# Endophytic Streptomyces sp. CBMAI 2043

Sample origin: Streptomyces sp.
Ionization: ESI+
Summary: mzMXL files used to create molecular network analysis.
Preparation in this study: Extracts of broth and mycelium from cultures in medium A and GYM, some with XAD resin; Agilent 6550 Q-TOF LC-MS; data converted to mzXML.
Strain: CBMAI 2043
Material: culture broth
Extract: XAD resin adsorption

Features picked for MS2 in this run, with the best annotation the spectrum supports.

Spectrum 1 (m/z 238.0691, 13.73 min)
STRONG (above 25% of base peak):
137.0234 [C7H5O3+] / 192.0655 [C10H10NO3+ (loss of CH2O2)]
WEAK (below 25%):
56.0488 [C3H6N+] / 102.0540 / 138.0268 / 147.0438 / 164.0711 [C9H10NO2+ (loss of C2H2O3)] / 193.0687 / 238.0718 [C11H12NO5+ precursor]
What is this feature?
C11H12NO5+; most likely C11H11NO5 as [M+H]+. No structure assigned. Confidence 0.97.
Candidates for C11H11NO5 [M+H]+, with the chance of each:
  CC1OC(c2cccc(O)c2O)=NC1C(=O)O, p=0.19
  not listed, p=0.81

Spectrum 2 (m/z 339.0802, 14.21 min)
STRONG (above 25% of base peak):
128.0531 [C6H10NS+] / 134.0603 [C8H8NO+] / 146.0271 [C5H8NO2S+] / 172.0427 [C7H10NO2S+] / 204.0477 [C11H10NOS+]
WEAK (below 25%):
58.0641 / 70.0646 [C4H8N+] / 70.9937 / 82.0646 [C5H8N+] / 84.0445 [C4H6NO+] / 94.0663 / 95.0729 / 99.0265 / 100.0210 [C4H6NS+] / 129.0539 / 144.0478 [C6H10NOS+] / 147.0313 / 151.0222 [C8H7OS+] / 160.0407 / 162.0405 [C6H12NS2+] / 163.0751 [C10H11O2+] / 173.0456 / 189.0226 / 194.0643 [C10H12NOS+] / 202.1116 / 205.0508 / 206.0657 / 208.0265 / 339.0833 [C15H19N2O3S2+ precursor]
Best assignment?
C15H19N2O3S2+; most likely C15H18N2O3S2 as [M+H]+. No structure assigned. Confidence 0.96.

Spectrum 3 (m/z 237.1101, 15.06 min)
STRONG (above 25% of base peak):
57.0695 [C4H9+] / 71.0864 [C5H11+] / 83.0865 [C6H11+] / 109.0283 [C6H5O2+] / 111.0444 [C6H7O2+] / 111.0807 [C7H11O+] / 125.0241 [C6H5O3+] / 135.0426 / 137.0224 / 153.0527 / 154.9650 / 181.0480
WEAK (below 25%):
55.0534 [C4H7+] / 59.0506 / 69.0695 [C5H9+] / 74.0596 / 81.0698 [C6H9+] / 95.0861 [C7H11+] / 97.0648 [C6H9O+] / 108.9634 / 112.0466 / 112.9581 / 113.9389 / 114.9397 / 114.9803 / 125.0975 / 155.0891 / 158.9485 / 163.0406 / 182.1287 / 195.0990 / 199.0957 [C10H15O4+ (loss of C3H2)] / 200.0063 / 205.1250 / 209.1180 [C12H17O3+ (loss of CO)] / 219.0987
Identity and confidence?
The ion is C13H17O4+. Confidence 0.98.

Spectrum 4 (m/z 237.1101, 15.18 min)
STRONG (above 25% of base peak):
55.0540 [C4H7+] / 57.0694 [C4H9+] / 111.0428
WEAK (below 25%):
55.0182 [C3H3O+] / 67.0534 [C5H7+] / 69.0695 [C5H9+] / 79.0163 / 83.0502 / 83.0846 [C6H11+] / 89.0600 [C4H9O2+] / 90.0644 / 93.0686 / 95.0862 [C7H11+] / 111.0814 [C7H11O+] / 112.0490 / 112.9557 / 119.0842 / 125.0241 [C6H5O3+] / 125.0606 [C7H9O2+] / 145.1046 / 153.0517 / 159.0797 [C11H11O+ (loss of C2H6O3)] / 163.0396 [C9H7O3+ (loss of C4H10O)] / 163.1492 / 165.9772 / 177.0885 / 181.0480 / 181.1189 / 182.1245 / 191.0860 / 191.1084 / 194.0452 / 195.1012 [C11H15O3+ (loss of C2H2O)] / 200.0082 / 209.1144 / 211.0997
Best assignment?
The ion is C13H17O4+. Confidence 0.97.

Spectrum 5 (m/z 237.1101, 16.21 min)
STRONG (above 25% of base peak):
55.0183 [C3H3O+] / 57.0692 [C4H9+] / 109.0290 [C6H5O2+] / 111.0433 [C6H7O2+] / 181.0496 [C9H9O4+ (loss of C4H8)] / 195.1013 [C11H15O3+ (loss of C2H2O)]
WEAK (below 25%):
69.0321 / 70.0730 / 81.0666 / 83.0865 [C6H11+] / 105.0698 [C8H9+] / 107.0457 / 107.0848 [C8H11+] / 109.1022 [C8H13+] / 111.0807 [C7H11O+] / 112.0471 / 112.9681 / 124.0550 / 125.0240 [C6H5O3+] / 128.9465 / 130.9718 / 135.0422 / 137.0216 / 139.0400 [C7H7O3+ (loss of C6H10O)] / 151.0772 / 153.0553 [C8H9O3+ (loss of C5H8O)] / 163.0405 / 163.1112 [C11H15O+ (loss of C2H2O3)] / 167.1085 / 182.0507 / 191.1065 [C12H15O2+ (loss of CH2O2)] / 192.0807 / 205.1202 / 209.1143 / 219.1018 [C13H15O3+ (loss of H2O)] / 237.1117 [C13H17O4+ precursor]
Annotation?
The ion is C13H17O4+. Confidence 0.99.

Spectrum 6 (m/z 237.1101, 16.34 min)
STRONG (above 25% of base peak):
57.0697 [C4H9+] / 111.0447 [C6H7O2+] / 111.0810 [C7H11O+] / 125.0240 [C6H5O3+] / 137.0217 / 139.0401 / 149.0974 / 153.0548 [C8H9O3+ (loss of C5H8O)] / 154.0576 / 181.0493 [C9H9O4+ (loss of C4H8)]
WEAK (below 25%):
55.0182 [C3H3O+] / 65.0392 [C5H5+] / 67.0552 [C5H7+] / 71.0112 / 81.0697 [C6H9+] / 96.0874 / 100.0848 / 107.0848 [C8H11+] / 109.0277 [C6H5O2+] / 112.9563 / 119.0850 [C9H11+] / 121.0989 / 123.0760 / 123.0913 / 124.0520 / 129.0540 [C6H9O3+] / 137.0945 / 139.0689 / 164.1126 / 165.9780 / 177.0930 / 178.0744 / 191.1067 [C12H15O2+ (loss of CH2O2)] / 195.1012 [C11H15O3+ (loss of C2H2O)] / 196.1059 / 197.1343
Identity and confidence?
The ion is C13H17O4+. Confidence 0.98.

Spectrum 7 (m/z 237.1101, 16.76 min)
STRONG (above 25% of base peak):
57.0700 [C4H9+] / 83.0489 [C5H7O+] / 83.0866 [C6H11+] / 111.0448 [C6H7O2+] / 153.0556 [C8H9O3+ (loss of C5H8O)] / 181.0495 [C9H9O4+ (loss of C4H8)] / 191.1070 [C12H15O2+ (loss of CH2O2)]
WEAK (below 25%):
55.0541 [C4H7+] / 59.0482 / 79.0540 [C6H7+] / 82.0634 / 84.0514 / 85.0355 / 93.0681 / 97.0644 [C6H9O+] / 105.0697 [C8H9+] / 107.0489 [C7H7O+] / 110.0926 / 112.9573 / 113.9411 / 125.0588 [C7H9O2+] / 128.9503 / 135.0461 / 135.1159 / 139.0726 / 139.1134 / 151.1120 [C10H15O+ (loss of C3H2O3)] / 152.0478 / 154.0598 / 163.0394 [C9H7O3+ (loss of C4H10O)] / 163.1067 / 185.0982 / 195.1019 [C11H15O3+ (loss of C2H2O)] / 205.1246 / 209.1189 / 226.1431
Identity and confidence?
The ion is C13H17O4+. Confidence 0.99.

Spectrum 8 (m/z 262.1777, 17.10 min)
STRONG (above 25% of base peak):
219.1751 [C15H23O+ (loss of HNCO)] / 262.1808 [C16H24NO2+ precursor]
WEAK (below 25%):
57.0697 [C4H9+] / 69.0349 / 69.0695 [C5H9+] / 70.0729 / 95.0860 / 97.0267 / 97.1001 / 105.0700 [C8H9+] / 125.0977 / 135.1162 [C10H15+] / 171.9477 / 177.0932 / 189.0895 / 190.0933 / 205.1048 / 205.1948 / 219.1267 / 220.1766 / 223.2060 / 225.1485 / 245.1522
Which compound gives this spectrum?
The ion is C16H24NO2+. Confidence 0.98.

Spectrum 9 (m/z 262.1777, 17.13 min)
STRONG (above 25% of base peak):
219.1755 [C15H23O+ (loss of HNCO)] / 262.1803 [C16H24NO2+ precursor]
WEAK (below 25%):
57.0700 [C4H9+] / 58.0652 [C3H8N+] / 69.0323 / 69.0697 [C5H9+] / 79.0532 / 95.0860 / 97.0649 / 101.9501 / 107.0840 / 109.1004 [C8H13+] / 153.0513 / 157.0139 / 162.0931 / 164.1463 / 189.0897 / 195.1367 / 203.1445 / 203.1830 / 204.0975 / 205.0952 / 220.1783 / 223.2059 / 225.1465
Annotation?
The ion is C16H24NO2+. Confidence 0.98.

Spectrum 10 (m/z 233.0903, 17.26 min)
STRONG (above 25% of base peak):
187.0509 [C10H7N2O2+ (loss of C2H6O)] / 215.0816 [C12H11N2O2+ (loss of H2O)]
WEAK (below 25%):
57.0698 / 159.0565 / 188.0533 / 205.0606 [C10H9N2O3+ (loss of C2H4)] / 216.0854 / 233.0924 [C12H13N2O3+ precursor]
What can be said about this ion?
Level 2: nalidixic acid | C12H12N2O3 | [M+H]+ | CCn1cc(C(=O)O)c(=O)c2ccc(C)nc21. Belongs to Organoheterocyclic compounds > Diazanaphthalenes.

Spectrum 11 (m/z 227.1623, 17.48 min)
STRONG (above 25% of base peak):
57.0697 [C4H9+] / 209.1543 [C13H21O2+ (loss of H2O)]
WEAK (below 25%):
69.0696 [C5H9+] / 83.0493 / 83.0844 / 125.0957 [C8H13O+] / 153.0918 [C9H13O2+ (loss of C4H10O)] / 210.1573 / 211.1599
Identity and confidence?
The ion is C13H23O3+. Confidence 1.00.

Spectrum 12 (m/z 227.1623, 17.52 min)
STRONG (above 25% of base peak):
57.0699 [C4H9+] / 209.1541 [C13H21O2+ (loss of H2O)]
WEAK (below 25%):
55.0540 [C4H7+] / 68.9956 / 69.0698 / 83.0488 / 83.0864 [C6H11+] / 125.0963 [C8H13O+] / 153.0907 [C9H13O2+ (loss of C4H10O)] / 154.0964 / 210.1566 / 211.1596
Annotation?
The ion is C13H23O3+. Confidence 1.00.

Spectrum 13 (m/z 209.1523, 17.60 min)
STRONG (above 25% of base peak):
57.0698 [C4H9+] / 84.9597 / 209.1544 [C13H21O2+ precursor]
WEAK (below 25%):
55.0182 [C3H3O+] / 55.0541 [C4H7+] / 65.0365 / 69.0343 [C4H5O+] / 69.0697 [C5H9+] / 71.0504 / 83.0859 [C6H11+] / 84.0123 / 85.0261 / 85.9721 / 86.9638 / 88.9512 / 95.0854 [C7H11+] / 97.0648 [C6H9O+] / 98.9850 / 105.0694 [C8H9+] / 107.0495 [C7H7O+] / 107.0850 [C8H11+] / 109.0090 / 111.0813 [C7H11O+ (loss of C6H10O)] / 113.0589 [C6H9O2+ (loss of C7H12)] / 121.0987 / 124.0556 / 125.0591 [C7H9O2+ (loss of C6H12)] / 125.0960 [C8H13O+ (loss of C5H8O)] / 125.9847 / 129.9358 / 131.0552 / 149.1338 / 151.1120 [C10H15O+ (loss of C3H6O)] / 153.0898 / 180.9948 / 181.1598 [C12H21O+ (loss of CO)]
Identity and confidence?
The ion is C13H21O2+. Confidence 0.96.

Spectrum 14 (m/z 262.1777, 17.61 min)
STRONG (above 25% of base peak):
262.1804 [C16H24NO2+ precursor]
WEAK (below 25%):
57.0698 [C4H9+] / 58.0643 / 67.0533 [C5H7+] / 69.0697 [C5H9+] / 71.0864 [C5H11+] / 83.0493 [C5H7O+] / 83.0865 [C6H11+] / 91.0547 [C7H7+] / 101.0590 [C5H9O2+] / 107.0860 [C8H11+] / 109.1011 [C8H13+] / 111.0813 [C7H11O+] / 123.1149 / 125.0966 [C8H13O+] / 133.1011 [C10H13+] / 137.0948 / 139.1096 / 150.0562 / 162.0577 / 164.0351 / 167.1438 [C11H19O+ (loss of C5H5NO)] / 171.0782 / 181.0147 / 189.0916 [C12H13O2+ (loss of C4H11N)] / 204.1013 [C12H14NO2+ (loss of C4H10)] / 204.1814 / 206.1213 / 219.1751 [C15H23O+ (loss of HNCO)] / 220.1348 / 223.2053 / 225.1464 / 235.1567 [C14H21NO2+•] / 245.1520 / 246.1567 / 248.1427
Best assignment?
The ion is C16H24NO2+. Confidence 0.98.

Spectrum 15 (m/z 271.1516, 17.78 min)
STRONG (above 25% of base peak):
57.0685 / 59.0491 [C3H7O+] / 69.0334 [C4H5O+] / 69.0698 [C5H9+] / 87.0441 [C4H7O2+] / 99.0802 [C6H11O+]
WEAK (below 25%):
55.0541 [C4H7+] / 57.0311 / 58.0721 / 70.0382 / 71.0485 [C4H7O+] / 79.0532 / 81.0701 [C6H9+] / 85.0674 / 119.0824 / 131.0867 / 151.9071 / 169.1210 / 172.9333 / 175.1485 [C13H19+ (loss of CH4O5)] / 188.1061 / 190.1264 / 190.9425 / 224.1411 [C13H20O3+•] / 254.1607 / 256.0964
Identity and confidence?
The ion is C14H23O5+. Confidence 0.99.

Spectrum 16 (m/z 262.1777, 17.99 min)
STRONG (above 25% of base peak):
262.1806 [C16H24NO2+ precursor]
WEAK (below 25%):
55.0544 [C4H7+] / 57.0705 [C4H9+] / 58.0658 [C3H8N+] / 69.0325 / 69.0696 [C5H9+] / 83.0866 [C6H11+] / 85.1013 [C6H13+] / 93.0686 / 98.9745 / 101.0208 / 101.9505 / 107.0849 [C8H11+] / 109.1008 [C8H13+] / 119.0870 / 121.1015 [C9H13+] / 123.0802 [C8H11O+] / 133.1050 / 136.1209 / 143.0757 / 149.1345 / 162.0975 / 167.1445 / 187.1113 [C13H15O+ (loss of C3H9NO)] / 189.0901 / 190.0934 / 193.1604 / 204.1053 / 206.1222 / 219.1270 / 223.0920 / 223.2063 / 224.2086 / 232.1311 / 233.1309 / 247.1532
What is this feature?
The ion is C16H24NO2+. Confidence 0.91.

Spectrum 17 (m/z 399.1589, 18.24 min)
STRONG (above 25% of base peak):
209.0794 [C9H14NaO4+] / 213.0732 [C8H14NaO5+] / 295.1164 / 296.1195 / 299.1124 [C14H19O7+] / 399.1625 [C17H28NaO9+ precursor]
WEAK (below 25%):
60.0431 / 60.0538 / 81.0698 [C6H9+] / 97.1023 / 107.0849 [C8H11+] / 109.0216 / 109.1010 / 113.0708 / 117.0693 [C9H9+] / 120.0456 / 127.0379 / 146.0974 / 161.1307 / 186.1297 / 195.0671 / 199.0624 / 210.0815 / 214.0772 / 221.0864 / 228.7348 / 229.0796 / 263.1750 / 279.0299 / 300.1140 / 310.1310 / 324.2030 / 359.2336 / 360.0858 / 382.2868
What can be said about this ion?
C17H28NaO9+; most likely C17H28O9 as [M+Na]+. No structure assigned. Likely class: Carboxylic acids and derivatives. Confidence 0.94.
Candidates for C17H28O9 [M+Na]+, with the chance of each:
  COC(=O)CC(C)OC(=O)CC(C)OC(=O)CC(C)OC(=O)CC(C)O (in silico), p=0.20
  not listed, p=0.80

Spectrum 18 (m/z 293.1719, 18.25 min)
STRONG (above 25% of base peak):
57.0699 [C4H9+] / 125.0601 [C7H9O2+] / 181.0504 [C9H9O4+] / 209.1180 [C12H17O3+ (loss of C5H8O)] / 210.1209 / 219.1032 / 237.1126 [C13H17O4+ (loss of C4H8)] / 293.1761 [C17H25O4+ precursor]
WEAK (below 25%):
58.0360 / 58.0733 / 83.0487 [C5H7O+] / 85.0643 [C5H9O+] / 85.1024 / 90.9756 / 93.0690 [C7H9+] / 96.9221 / 99.9883 / 109.1002 / 111.0448 [C6H7O2+] / 112.0466 / 139.0376 / 140.9173 / 149.0958 [C10H13O+] / 153.0557 / 167.0682 / 169.1344 / 178.1599 / 182.0506 / 191.1078 [C12H15O2+] / 192.1098 / 195.1014 [C11H15O3+ (loss of C6H10O)] / 207.0999 / 211.0630 / 226.0237 / 238.1160 / 252.2446
What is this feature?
The ion is C17H25O4+. Confidence 0.95.
